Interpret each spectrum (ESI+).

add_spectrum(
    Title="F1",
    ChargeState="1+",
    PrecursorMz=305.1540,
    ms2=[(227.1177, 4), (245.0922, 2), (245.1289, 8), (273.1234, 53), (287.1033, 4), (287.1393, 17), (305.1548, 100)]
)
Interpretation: Unknown. Retention time: 2.7 min.

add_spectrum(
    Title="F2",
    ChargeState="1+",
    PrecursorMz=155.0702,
    ms2=[(85.0654, 5, "C5H9O+ (C3H2O2 lost)"), (95.0496, 100, "C6H7O+ (C2H4O2 lost)"), (99.0809, 16, "C6H11O+ (C2O2 lost)"), (109.0651, 6, "C7H9O+ (CH2O2 lost)"), (113.9640, 16), (127.0754, 49, "C7H11O2+ (CO lost)"), (137.0353, 5), (155.0704, 11, "C8H11O3+ precursor")]
)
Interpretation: The ion is C8H11O3+. Retention time: 2.2 min.

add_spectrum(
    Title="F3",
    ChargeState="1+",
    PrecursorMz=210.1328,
    ms2=[(83.0498, 13, "C5H7O+"), (85.0290, 100, "C4H5O2+"), (85.0654, 19, "C5H9O+"), (87.0446, 20, "C4H7O2+"), (99.0445, 21, "C5H7O2+"), (101.0238, 12, "C4H5O3+"), (101.0603, 12, "C5H9O2+"), (111.0444, 11, "C6H7O2+ (C2H13NO3 lost)"), (113.0602, 5, "C6H9O2+ (C2H11NO3 lost)"), (129.0547, 7, "C6H9O3+ (C2H11NO2 lost)"), (133.0498, 5, "C5H9O4+ (C3H11NO lost)"), (143.0336, 4), (143.0703, 15, "C7H11O3+ (CH9NO2 lost)"), (161.0808, 37, "C7H13O4+ (CH7NO lost)"), (192.1015, 6)]
)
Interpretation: C8H20NO5+; most likely C8H16O5 as [M+NH4]+. No structure assigned. Retention time: 1.0 min.

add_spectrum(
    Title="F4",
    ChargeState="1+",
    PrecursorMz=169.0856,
    ms2=[(79.0548, 6, "C6H7+ (C3H6O3 lost)"), (81.0705, 15, "C6H9+ (C3H4O3 lost)"), (95.0860, 6), (107.0861, 4, "C8H11+ (CH2O3 lost)"), (109.0287, 4), (109.0652, 100, "C7H9O+ (C2H4O2 lost)"), (111.0444, 44, "C6H7O2+ (C3H6O lost)"), (123.0807, 33, "C8H11O+ (CH2O2 lost)"), (141.0546, 5), (151.0754, 24, "C9H11O2+ (H2O lost)")]
)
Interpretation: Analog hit: 3-hydroxy-4,6-nonadienoic acid | CCC=CC=CC(O)CC(=O)O | [M+H-H2O]+ | delta +15.9949 | +O. That gives C9H13O3+. The formula is firmer than the structure. Retention time: 2.9 min.

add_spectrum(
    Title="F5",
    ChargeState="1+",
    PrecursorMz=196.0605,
    ms2=[(108.0448, 3, "C6H6NO+ (C3H4O3 lost)"), (110.0605, 5, "C6H8NO+ (C3H2O3 lost)"), (122.0601, 2, "C7H8NO+ (C2H2O3 lost)"), (134.0599, 2, "C8H8NO+ (CH2O3 lost)"), (136.0394, 27, "C7H6NO2+ (C2H4O2 lost)"), (136.0756, 4), (140.0707, 1, "C7H10NO2+ (C2O2 lost)"), (150.0546, 4, "C8H8NO2+ (CH2O2 lost)"), (150.0910, 3), (154.0499, 21, "C7H8NO3+ (C2H2O lost)"), (154.0858, 1), (164.0335, 4), (164.0699, 2), (168.0655, 2, "C8H10NO3+ (CO lost)"), (168.1012, 2), (172.9775, 1), (178.0495, 10, "C9H8NO3+ (H2O lost)"), (178.0855, 3), (182.0446, 1, "C8H8NO4+ (CH2 lost)"), (196.0602, 100, "C9H10NO4+ precursor")]
)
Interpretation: C9H10NO4+; most likely C9H9NO4 as [M+H]+. No structure assigned. Retention time: 2.7 min.

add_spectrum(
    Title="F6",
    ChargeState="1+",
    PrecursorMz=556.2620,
    ms2=[(83.0497, 12, "C5H7O+"), (85.0293, 8, "C4H5O2+"), (87.0451, 9, "C4H7O2+"), (88.0765, 7, "C4H10NO+"), (98.0605, 29, "C5H8NO+"), (100.0765, 9, "C5H10NO+"), (102.0554, 15, "C4H8NO2+"), (110.0605, 14, "C6H8NO+"), (112.0765, 7, "C6H10NO+"), (116.0711, 7, "C5H10NO2+"), (118.0864, 29, "C5H12NO2+"), (126.0552, 13, "C6H8NO2+"), (127.0392, 14, "C6H7O3+"), (142.0864, 16, "C7H12NO2+"), (155.0349, 10, "C7H7O4+"), (160.0969, 100, "C7H14NO3+"), (174.1124, 20, "C8H16NO3+"), (187.0598, 11, "C8H11O5+"), (322.1519, 6, "C13H24NO8+"), (352.1967, 8, "C15H30NO8+"), (364.1613, 10, "C15H26NO9+"), (556.2607, 35, "C23H42NO14+ precursor")]
)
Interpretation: C23H42NO14+; most likely C23H41NO14 as [M+H]+. No structure assigned. Class: Organooxygen compounds. Retention time: 2.6 min.

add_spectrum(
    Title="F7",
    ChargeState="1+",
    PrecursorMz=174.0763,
    ms2=[(96.0448, 7, "C5H6NO+ (C2H6O3 lost)"), (100.0398, 52, "C4H6NO2+ (C3H6O2 lost)"), (114.0552, 12, "C5H8NO2+ (C2H4O2 lost)"), (128.0708, 10, "C6H10NO2+ (CH2O2 lost)"), (130.9666, 5), (132.0656, 100, "C5H10NO3+ (C2H2O lost)"), (142.0500, 29, "C6H8NO3+ (CH4O lost)"), (148.9771, 4), (156.0657, 5, "C7H10NO3+ (H2O lost)"), (174.0758, 10, "C7H12NO4+ precursor")]
)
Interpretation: C7H12NO4+; most likely C7H11NO4 as [M+H]+. No structure assigned. Retention time: 1.2 min.

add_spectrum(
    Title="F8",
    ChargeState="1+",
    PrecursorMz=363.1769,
    ms2=[(95.0499, 4, "C6H7O+"), (110.0603, 4, "C6H8NO+"), (134.0602, 6, "C8H8NO+"), (135.0441, 82, "C8H7O2+"), (138.0551, 5, "C7H8NO2+"), (152.0709, 6, "C8H10NO2+"), (153.0547, 4, "C8H9O3+"), (163.0389, 7, "C9H7O3+"), (167.0703, 9, "C9H11O3+"), (176.0707, 7, "C10H10NO2+"), (193.0972, 5, "C10H13N2O2+"), (194.0813, 17, "C10H12NO3+"), (195.0652, 100, "C10H11O4+"), (212.0918, 4, "C10H14NO4+"), (235.1075, 11, "C12H15N2O3+"), (236.0919, 9, "C12H14NO4+"), (253.1183, 11, "C12H17N2O4+"), (254.1022, 36, "C12H16NO5+"), (295.1291, 22, "C14H19N2O5+ (CH8O3 lost)"), (313.1391, 22, "C14H21N2O6+ (CH6O2 lost)")]
)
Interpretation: C15H27N2O8+; most likely C15H26N2O8 as [M+H]+. No structure assigned. Class: Organooxygen compounds. Retention time: 2.1 min.
Ranked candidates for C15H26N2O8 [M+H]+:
COC(=O)C1(OC)CC(O)C(NC(C)=O)C(C(NC(C)=O)C(C)O)O1 (in silico): 0.14
something else: 0.86

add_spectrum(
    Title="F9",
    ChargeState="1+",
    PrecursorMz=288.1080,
    ms2=[(86.0606, 8, "C4H8NO+"), (112.0761, 10, "C6H10NO+"), (120.0443, 8, "C7H6NO+"), (121.0286, 100, "C7H5O2+"), (126.0550, 13, "C6H8NO2+"), (136.0398, 10, "C7H6NO2+"), (138.0552, 15, "C7H8NO2+"), (150.0551, 12, "C8H8NO2+"), (151.0392, 11, "C8H7O3+"), (154.0873, 10, "C8H12NO2+"), (165.0549, 8, "C9H9O3+"), (168.0652, 10, "C8H10NO3+"), (178.0503, 10, "C9H8NO3+"), (181.0497, 46, "C9H9O4+"), (192.0649, 8), (193.0495, 9, "C10H9O4+ (C2H9NO3 lost)"), (196.0599, 9), (197.0446, 14, "C9H9O5+ (C3H9NO2 lost)"), (210.0754, 12), (211.0598, 21, "C10H11O5+ (C2H7NO2 lost)"), (228.0863, 9, "C10H14NO5+ (C2H4O2 lost)"), (228.1238, 10)]
)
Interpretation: The ion is C12H18NO7+. Retention time: 0.9 min.

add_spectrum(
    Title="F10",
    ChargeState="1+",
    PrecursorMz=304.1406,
    ms2=[(99.0444, 39, "C5H7O2+"), (123.0808, 27, "C8H11O+"), (125.0599, 31, "C7H9O2+"), (135.0808, 30, "C9H11O+"), (149.0600, 28, "C9H9O2+"), (163.0748, 36), (177.0903, 32), (181.0856, 42, "C10H13O3+"), (191.0705, 43, "C11H11O3+"), (195.1021, 28, "C11H15O3+"), (205.0859, 43, "C12H13O3+ (CH9NO4 lost)"), (209.0806, 50, "C11H13O4+ (C2H9NO3 lost)"), (223.0964, 62, "C12H15O4+ (CH7NO3 lost)"), (227.0904, 30), (237.0745, 30), (241.1072, 39, "C12H17O5+ (CH5NO2 lost)"), (251.0918, 85, "C13H15O5+ (2 H2O + NH3 lost)"), (251.1276, 39), (269.1027, 100, "C13H17O6+ (H2O + NH3 lost)"), (269.1381, 30), (286.1468, 44), (287.1125, 49, "C13H19O7+ (NH3 lost)")]
)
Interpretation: C13H22NO7+; most likely C13H18O7 as [M+NH4]+. No structure assigned. Retention time: 3.0 min.

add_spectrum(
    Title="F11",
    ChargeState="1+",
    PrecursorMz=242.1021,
    ms2=[(108.0448, 27, "C6H6NO+"), (122.0603, 24, "C7H8NO+"), (122.0965, 13, "C8H12N+"), (124.0760, 11, "C7H10NO+"), (138.0914, 12, "C8H12NO+"), (140.0701, 8, "C7H10NO2+"), (150.0547, 11, "C8H8NO2+ (C3H8O3 lost)"), (150.0912, 22, "C9H12NO+ (C2H4O4 lost)"), (154.0861, 25, "C8H12NO2+ (C3H4O3 lost)"), (156.1019, 11, "C8H14NO2+ (C3H2O3 lost)"), (164.0700, 13), (164.1067, 11, "C10H14NO+ (CH2O4 lost)"), (166.0862, 17, "C9H12NO2+ (C2H4O3 lost)"), (167.0540, 11), (168.0654, 81, "C8H10NO3+ (C3H6O2 lost)"), (182.0811, 100, "C9H12NO3+ (C2H4O2 lost)"), (182.1161, 8), (192.1018, 13), (210.0757, 37, "C10H12NO4+ (CH4O lost)"), (210.1120, 22), (224.1282, 70), (242.1036, 31, "C11H16NO5+ precursor")]
)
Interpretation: C11H16NO5+; most likely C11H15NO5 as [M+H]+. No structure assigned. Retention time: 3.2 min.

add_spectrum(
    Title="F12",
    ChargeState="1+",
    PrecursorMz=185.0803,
    ms2=[(84.9603, 9), (93.0704, 18, "C7H9+ (C2H4O4 lost)"), (95.0860, 14, "C7H11+ (C2H2O4 lost)"), (97.0652, 5, "C6H9O+ (C3H4O3 lost)"), (105.0703, 6, "C8H9+ (CH4O4 lost)"), (111.0444, 14, "C6H7O2+ (C3H6O2 lost)"), (111.0808, 23, "C7H11O+ (C2H2O3 lost)"), (121.0650, 22, "C8H9O+ (CH2O2 + H2O lost)"), (123.0806, 18, "C8H11O+ (CH2O3 lost)"), (125.0599, 13, "C7H9O2+ (C2H4O2 lost)"), (139.0754, 100, "C8H11O2+ (CH2O2 lost)"), (149.0598, 8, "C9H9O2+ (2 H2O lost)"), (167.0703, 43, "C9H11O3+ (H2O lost)"), (185.0811, 23, "C9H13O4+ precursor")]
)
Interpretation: The ion is C9H13O4+. Retention time: 3.1 min.

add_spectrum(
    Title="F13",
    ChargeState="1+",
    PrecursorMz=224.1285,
    ms2=[(83.0496, 5), (99.0445, 9), (101.0601, 6), (109.0651, 9, "C7H9O+"), (133.0649, 41, "C9H9O+ (C3H9NO2 lost)"), (137.0598, 86, "C8H9O2+ (C4H9NO lost)"), (143.0703, 19), (161.0596, 13, "C10H9O2+ (C2H9NO lost)"), (178.1226, 22, "C11H16NO+ (CH2O2 lost)"), (179.0703, 100, "C10H11O3+ (C2H7N lost)"), (206.1177, 9), (224.1282, 40, "C12H18NO3+ precursor")]
)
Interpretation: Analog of 2-amino-3-(4-methoxyphenyl)propanoic acid (COc1ccc(CC(N)C(=O)O)cc1); mass difference +28.0313, +C2H4. Likely C12H17NO3, observed as [M+H]+. Treat the relationship as a lead only. Retention time: 2.5 min.

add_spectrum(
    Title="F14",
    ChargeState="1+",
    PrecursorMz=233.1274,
    ms2=[(81.0705, 3, "C6H9+"), (93.0704, 3, "C7H9+"), (95.0497, 3, "C6H7O+"), (99.0448, 3, "C5H7O2+"), (111.0445, 3, "C6H7O2+"), (120.0811, 3, "C8H10N+"), (131.0859, 3, "C10H11+"), (145.0650, 4, "C10H9O+ (C3H8N2O lost)"), (145.1016, 4, "C11H13+ (C2H4N2O2 lost)"), (155.0707, 5), (159.0807, 3, "C11H11O+ (C2H6N2O lost)"), (159.0920, 12, "C10H11N2+ (C3H6O2 lost)"), (159.1172, 3, "C12H15+ (CH2N2O2 lost)"), (161.0713, 8, "C9H9N2O+ (C4H8O lost)"), (173.0713, 5, "C10H9N2O+ (C3H8O lost)"), (173.0964, 3, "C12H13O+ (CH4N2O lost)"), (187.0395, 3), (187.1121, 3), (201.1024, 42, "C12H13N2O+ (CH4O lost)"), (215.0344, 4), (215.0713, 4), (233.1289, 100, "C13H17N2O2+ precursor")]
)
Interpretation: The ion is C13H17N2O2+. Retention time: 3.1 min.

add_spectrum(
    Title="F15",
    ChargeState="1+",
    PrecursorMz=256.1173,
    ms2=[(93.0705, 6, "C7H9+"), (108.0448, 14, "C6H6NO+"), (122.0606, 9, "C7H8NO+"), (136.0756, 10, "C8H10NO+"), (150.0549, 23, "C8H8NO2+"), (151.0754, 6, "C9H11O2+"), (154.0861, 7, "C8H12NO2+"), (164.0702, 17, "C9H10NO2+ (C3H8O3 lost)"), (175.1116, 6), (179.0699, 9, "C10H11O3+ (C2H7NO2 lost)"), (182.0813, 100, "C9H12NO3+ (C3H6O2 lost)"), (192.0654, 18, "C10H10NO3+ (C2H8O2 lost)"), (193.0865, 6, "C11H13O3+ (CH5NO2 lost)"), (196.0965, 36, "C10H14NO3+ (C2H4O2 lost)"), (203.1069, 11), (221.0809, 7, "C12H13O4+ (H2O + NH3 lost)"), (221.1169, 8), (224.0918, 64, "C11H14NO4+ (CH4O lost)"), (224.1291, 5), (238.1436, 23), (239.1276, 7), (256.1187, 33, "C12H18NO5+ precursor")]
)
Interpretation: The ion is C12H18NO5+. Retention time: 3.4 min.

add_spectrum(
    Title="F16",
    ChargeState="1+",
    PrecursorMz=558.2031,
    ms2=[(83.0498, 20, "C5H7O+"), (85.0289, 28, "C4H5O2+"), (95.0131, 11, "C5H3O2+"), (97.0288, 5, "C5H5O2+"), (99.0446, 12, "C5H7O2+"), (111.0444, 47, "C6H7O2+"), (113.0236, 26, "C5H5O3+"), (115.0757, 10, "C6H11O2+"), (123.0079, 5), (125.0599, 81, "C7H9O2+"), (127.0393, 6, "C6H7O3+"), (131.0341, 14, "C5H7O4+"), (141.0182, 6, "C6H5O4+"), (143.0703, 8, "C7H11O3+"), (145.0495, 6, "C6H9O4+"), (155.0339, 100, "C7H7O4+"), (159.0291, 15, "C6H7O5+"), (173.0445, 40, "C7H9O5+"), (229.0696, 11), (269.0653, 11, "C12H13O7+"), (287.0760, 14, "C12H15O8+"), (319.1028, 5, "C13H19O9+")]
)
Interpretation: C21H36NO16+; most likely C21H32O16 as [M+NH4]+. No structure assigned. Retention time: 3.0 min.

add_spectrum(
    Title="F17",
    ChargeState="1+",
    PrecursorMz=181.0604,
    ms2=[(79.0549, 4, "C6H7+"), (93.0704, 8, "C7H9+ (CN2O3 lost)"), (107.0860, 6), (121.0650, 10), (121.1014, 4), (135.0805, 10), (140.0343, 100, "C6H6NO3+ (C2H3N lost)"), (143.0339, 5), (163.0750, 8), (167.0452, 33, "C7H7N2O3+ (CH2 lost)"), (181.0613, 21, "C8H9N2O3+ precursor")]
)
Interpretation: The ion is C8H9N2O3+. Retention time: 3.0 min.

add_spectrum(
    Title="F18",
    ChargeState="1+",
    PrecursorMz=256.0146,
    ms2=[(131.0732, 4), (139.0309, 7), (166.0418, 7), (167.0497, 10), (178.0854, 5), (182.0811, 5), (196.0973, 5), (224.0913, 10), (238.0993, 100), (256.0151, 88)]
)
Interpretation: No annotation. Retention time: 3.0 min.

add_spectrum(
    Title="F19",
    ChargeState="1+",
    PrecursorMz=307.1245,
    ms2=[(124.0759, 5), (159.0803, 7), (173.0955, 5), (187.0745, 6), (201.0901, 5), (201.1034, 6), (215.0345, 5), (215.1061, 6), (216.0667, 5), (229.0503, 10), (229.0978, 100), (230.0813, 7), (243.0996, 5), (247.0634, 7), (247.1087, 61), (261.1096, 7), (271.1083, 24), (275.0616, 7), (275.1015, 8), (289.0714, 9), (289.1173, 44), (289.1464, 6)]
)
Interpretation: Unknown. Retention time: 3.4 min.

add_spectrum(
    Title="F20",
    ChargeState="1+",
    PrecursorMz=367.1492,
    ms2=[(95.0499, 6, "C6H7O+"), (203.0831, 5, "C11H11N2O2+"), (231.1134, 8, "C13H15N2O2+"), (257.0918, 11, "C14H13N2O3+"), (257.1168, 5, "C16H17O3+"), (259.1085, 17, "C14H15N2O3+"), (261.0860, 8), (275.1028, 12, "C14H15N2O4+ (C3H8O3 lost)"), (289.1195, 9, "C15H17N2O4+ (C2H6O3 lost)"), (291.1340, 10, "C15H19N2O4+ (C2H4O3 lost)"), (303.0970, 36, "C15H15N2O5+ (C2H8O2 lost)"), (303.1295, 7), (307.1301, 5, "C15H19N2O5+ (C2H4O2 lost)"), (317.1115, 16), (321.1458, 5, "C16H21N2O5+ (CH2O2 lost)"), (331.0898, 6), (331.1285, 5, "C17H19N2O5+ (2 H2O lost)"), (335.1235, 100, "C16H19N2O6+ (CH4O lost)"), (349.1009, 7), (349.1409, 36, "C17H21N2O6+ (H2O lost)"), (349.1790, 6), (367.1505, 89, "C17H23N2O7+ precursor")]
)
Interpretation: C17H23N2O7+; most likely C17H22N2O7 as [M+H]+. No structure assigned. Retention time: 2.6 min.

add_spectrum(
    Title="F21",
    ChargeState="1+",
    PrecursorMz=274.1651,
    ms2=[(82.0658, 3, "C5H8N+"), (87.0446, 2, "C4H7O2+"), (98.0606, 2, "C5H8NO+"), (100.0762, 3, "C5H10NO+"), (124.0758, 2, "C7H10NO+"), (130.0865, 5, "C6H12NO2+"), (142.0863, 3, "C7H12NO2+"), (174.1127, 7, "C8H16NO3+"), (198.1281, 2), (216.1230, 4, "C10H18NO4+ (C3H6O lost)"), (228.1232, 29, "C11H18NO4+ (C2H6O lost)"), (242.1180, 3), (259.1414, 40), (274.1653, 100, "C13H24NO5+ precursor")]
)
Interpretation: C13H24NO5+ fits the precursor and fragments; [M+H]+ of C13H23NO5. Structure not assigned. Retention time: 1.0 min.

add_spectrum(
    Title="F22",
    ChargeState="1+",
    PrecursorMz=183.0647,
    ms2=[(79.0548, 7, "C6H7+"), (81.0703, 13, "C6H9+"), (93.0703, 10, "C7H9+ (C2H2O4 lost)"), (95.0496, 24, "C6H7O+ (C3H4O3 lost)"), (95.0860, 17, "C7H11+ (C2O4 lost)"), (97.0654, 8, "C6H9O+ (C3H2O3 lost)"), (99.0446, 9, "C5H7O2+ (C4H4O2 lost)"), (109.0651, 23, "C7H9O+ (C2H2O3 lost)"), (109.1015, 9), (113.9639, 27), (119.0860, 12), (123.0442, 52, "C7H7O2+ (C2H4O2 lost)"), (123.0807, 36), (125.0600, 15, "C7H9O2+ (C2H2O2 lost)"), (137.0597, 34, "C8H9O2+ (CH2O2 lost)"), (137.0961, 26), (141.0547, 63, "C7H9O3+ (C2H2O lost)"), (147.0808, 8), (151.0390, 100, "C8H7O3+ (CH4O lost)"), (165.0546, 16, "C9H9O3+ (H2O lost)"), (165.0907, 22), (183.0656, 40, "C9H11O4+ precursor")]
)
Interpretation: The ion is C9H11O4+. Retention time: 2.9 min.

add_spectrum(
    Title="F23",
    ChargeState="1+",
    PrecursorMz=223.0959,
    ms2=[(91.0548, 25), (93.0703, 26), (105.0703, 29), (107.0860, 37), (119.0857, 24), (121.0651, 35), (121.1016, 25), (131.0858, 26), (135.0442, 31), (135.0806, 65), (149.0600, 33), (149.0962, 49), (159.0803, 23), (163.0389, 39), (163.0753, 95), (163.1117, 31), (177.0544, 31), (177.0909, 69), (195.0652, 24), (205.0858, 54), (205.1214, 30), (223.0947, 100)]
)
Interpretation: No confident match or formula. Retention time: 3.4 min.

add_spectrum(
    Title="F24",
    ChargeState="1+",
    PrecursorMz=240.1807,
    ms2=[(89.0602, 57, "C4H9O2+"), (107.0708, 8, "C4H11O3+"), (127.0394, 4), (133.0861, 36), (151.0966, 5, "C6H15O4+ (C4H11NO lost)"), (177.1128, 7, "C8H17O4+ (C2H9NO lost)"), (194.0811, 4), (195.1228, 100, "C8H19O5+ (C2H7N lost)"), (222.0405, 7)]
)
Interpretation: C10H26NO5+; most likely C10H22O5 as [M+NH4]+. No structure assigned. Class: Organooxygen compounds. Retention time: 1.3 min.
Ranked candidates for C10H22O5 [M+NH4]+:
3,6,9,12-Tetraoxatetradecan-1-ol, CCOCCOCCOCCOCCO: 0.43
something else: 0.57

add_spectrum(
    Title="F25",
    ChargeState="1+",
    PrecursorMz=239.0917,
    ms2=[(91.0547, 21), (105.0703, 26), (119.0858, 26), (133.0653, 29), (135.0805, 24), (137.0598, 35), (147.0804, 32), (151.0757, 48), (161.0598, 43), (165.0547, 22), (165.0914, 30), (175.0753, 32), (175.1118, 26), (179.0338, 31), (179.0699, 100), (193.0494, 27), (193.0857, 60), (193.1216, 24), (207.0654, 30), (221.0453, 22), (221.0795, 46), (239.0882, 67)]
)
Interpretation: No confident match or formula. Retention time: 3.1 min.

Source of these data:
The study covers: Drosophila, Pheidole megacephala, Stachytarpheta cayennensis, Colpomenia sinuosa
Mass spectrometer: Q Exactive
This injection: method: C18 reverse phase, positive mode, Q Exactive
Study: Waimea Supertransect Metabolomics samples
